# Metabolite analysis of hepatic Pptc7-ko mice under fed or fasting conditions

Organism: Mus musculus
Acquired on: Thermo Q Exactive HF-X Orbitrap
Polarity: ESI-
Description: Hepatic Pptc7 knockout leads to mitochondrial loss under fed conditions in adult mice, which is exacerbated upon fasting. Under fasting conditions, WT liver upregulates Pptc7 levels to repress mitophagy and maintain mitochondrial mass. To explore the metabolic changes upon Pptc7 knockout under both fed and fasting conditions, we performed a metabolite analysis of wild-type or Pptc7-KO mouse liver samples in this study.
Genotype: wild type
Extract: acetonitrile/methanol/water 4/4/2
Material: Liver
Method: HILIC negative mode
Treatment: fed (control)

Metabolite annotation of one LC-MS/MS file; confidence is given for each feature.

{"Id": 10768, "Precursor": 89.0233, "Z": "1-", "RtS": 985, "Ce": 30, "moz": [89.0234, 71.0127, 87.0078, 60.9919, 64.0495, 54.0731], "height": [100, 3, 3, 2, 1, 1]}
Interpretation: Best formula C3H6O3 as [M-H]-; not identified further.
Peak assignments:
  m/z 60.9919 CHO3- (C2H4 lost)
  m/z 71.0127 C3H3O2- (H2O lost)
  m/z 89.0234 C3H5O3- (precursor)

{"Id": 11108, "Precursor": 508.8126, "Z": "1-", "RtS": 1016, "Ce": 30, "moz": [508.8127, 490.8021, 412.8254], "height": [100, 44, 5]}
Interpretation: No annotation.

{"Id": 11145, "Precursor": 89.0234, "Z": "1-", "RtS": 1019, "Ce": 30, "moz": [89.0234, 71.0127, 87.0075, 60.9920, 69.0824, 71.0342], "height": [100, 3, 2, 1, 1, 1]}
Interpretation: Formula C3H6O3 ([M-H]-), rings plus double bonds: 1. No structure assigned.
Peak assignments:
  m/z 60.9920 CHO3- (C2H4 lost)
  m/z 71.0127 C3H3O2- (H2O lost)
  m/z 89.0234 C3H5O3- (precursor)

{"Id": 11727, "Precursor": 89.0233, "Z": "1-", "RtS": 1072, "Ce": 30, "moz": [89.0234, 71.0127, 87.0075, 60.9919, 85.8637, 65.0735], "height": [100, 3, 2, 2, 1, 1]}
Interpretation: C3H5O3- fits the precursor and fragments; [M-H]- of C3H6O3. Structure not assigned.
Peak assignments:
  m/z 60.9919 CHO3- (C2H4 lost)
  m/z 71.0127 C3H3O2- (H2O lost)
  m/z 89.0234 C3H5O3- (precursor)

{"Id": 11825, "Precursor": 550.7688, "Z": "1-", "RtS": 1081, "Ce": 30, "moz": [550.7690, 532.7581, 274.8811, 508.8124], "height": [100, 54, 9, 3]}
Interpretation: Unknown.

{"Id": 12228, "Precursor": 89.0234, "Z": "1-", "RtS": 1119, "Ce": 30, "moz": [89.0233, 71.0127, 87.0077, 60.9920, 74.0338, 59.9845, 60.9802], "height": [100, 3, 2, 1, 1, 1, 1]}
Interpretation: Formula C3H6O3 ([M-H]-), rings plus double bonds: 1. No structure assigned.
Peak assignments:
  m/z 60.9920 CHO3- (C2H4 lost)
  m/z 71.0127 C3H3O2- (H2O lost)
  m/z 89.0233 C3H5O3- (precursor)

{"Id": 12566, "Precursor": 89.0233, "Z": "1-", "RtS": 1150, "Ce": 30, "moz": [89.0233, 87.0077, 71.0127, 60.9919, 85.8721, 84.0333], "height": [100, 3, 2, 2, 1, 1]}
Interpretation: Formula only (level 4): C3H6O3, [M-H]-.
Peak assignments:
  m/z 60.9919 CHO3- (C2H4 lost)
  m/z 71.0127 C3H3O2- (H2O lost)
  m/z 89.0233 C3H5O3- (precursor)

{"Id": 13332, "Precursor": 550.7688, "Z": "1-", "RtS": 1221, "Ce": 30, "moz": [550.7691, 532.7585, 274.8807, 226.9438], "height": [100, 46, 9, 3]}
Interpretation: Unassigned.

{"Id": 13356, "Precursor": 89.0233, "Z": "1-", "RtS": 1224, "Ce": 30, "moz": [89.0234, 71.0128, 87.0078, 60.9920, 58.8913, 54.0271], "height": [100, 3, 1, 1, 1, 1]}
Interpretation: Best formula C3H6O3 as [M-H]-; not identified further.
Peak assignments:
  m/z 60.9920 CHO3- (C2H4 lost)
  m/z 71.0128 C3H3O2- (H2O lost)
  m/z 89.0234 C3H5O3- (precursor)

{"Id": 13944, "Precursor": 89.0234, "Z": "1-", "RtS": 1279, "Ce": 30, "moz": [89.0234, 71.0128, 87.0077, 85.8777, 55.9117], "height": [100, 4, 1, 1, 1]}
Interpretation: Likely formula C3H6O3 ([M-H]-, ion C3H5O3-).
Structure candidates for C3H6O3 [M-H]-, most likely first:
  Lactic acid, CC(O)C(=O)O, p=26%
  Dihydroxyacetone, O=C(CO)CO, p=10%
  other, p=64%
Peak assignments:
  m/z 71.0128 C3H3O2- (H2O lost)
  m/z 89.0234 C3H5O3- (precursor)

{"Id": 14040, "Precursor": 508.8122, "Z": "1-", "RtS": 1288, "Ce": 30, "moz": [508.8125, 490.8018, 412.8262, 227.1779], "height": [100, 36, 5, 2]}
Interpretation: No annotation.

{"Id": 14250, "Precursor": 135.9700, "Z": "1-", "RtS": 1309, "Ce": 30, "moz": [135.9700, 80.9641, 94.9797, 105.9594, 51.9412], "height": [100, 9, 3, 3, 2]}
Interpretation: Likely formula C2H3NO4S ([M-H]-, ion C2H2NO4S-).
Structure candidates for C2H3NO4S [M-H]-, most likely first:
  isocyanatomethanesulfonic acid, O=C=NCS(=O)(=O)O, p=19%
  O=C1COS(=O)(=O)N1 (in silico), p=5%
  other, p=76%
Peak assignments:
  m/z 80.9641 HO3S- (C2HNO lost)
  m/z 105.9594 CNO3S- (CH2O lost)
  m/z 135.9700 C2H2NO4S- (precursor)

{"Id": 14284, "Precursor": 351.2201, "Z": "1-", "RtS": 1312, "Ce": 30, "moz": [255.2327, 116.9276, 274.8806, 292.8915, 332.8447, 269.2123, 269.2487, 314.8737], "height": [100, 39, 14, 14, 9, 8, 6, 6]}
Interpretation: Unassigned.

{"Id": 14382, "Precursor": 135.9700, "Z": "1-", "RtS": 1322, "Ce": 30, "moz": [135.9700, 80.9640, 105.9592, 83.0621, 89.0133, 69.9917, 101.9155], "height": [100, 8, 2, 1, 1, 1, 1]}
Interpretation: Likely formula C2H3NO4S ([M-H]-, ion C2H2NO4S-).
Structure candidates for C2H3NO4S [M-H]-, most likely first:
  isocyanatomethanesulfonic acid, O=C=NCS(=O)(=O)O, p=19%
  O=C1COS(=O)(=O)N1 (in silico), p=5%
  other, p=76%
Peak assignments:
  m/z 69.9917 C2NO2- (H2O2S lost)
  m/z 80.9640 HO3S- (C2HNO lost)
  m/z 105.9592 CNO3S- (CH2O lost)
  m/z 135.9700 C2H2NO4S- (precursor)
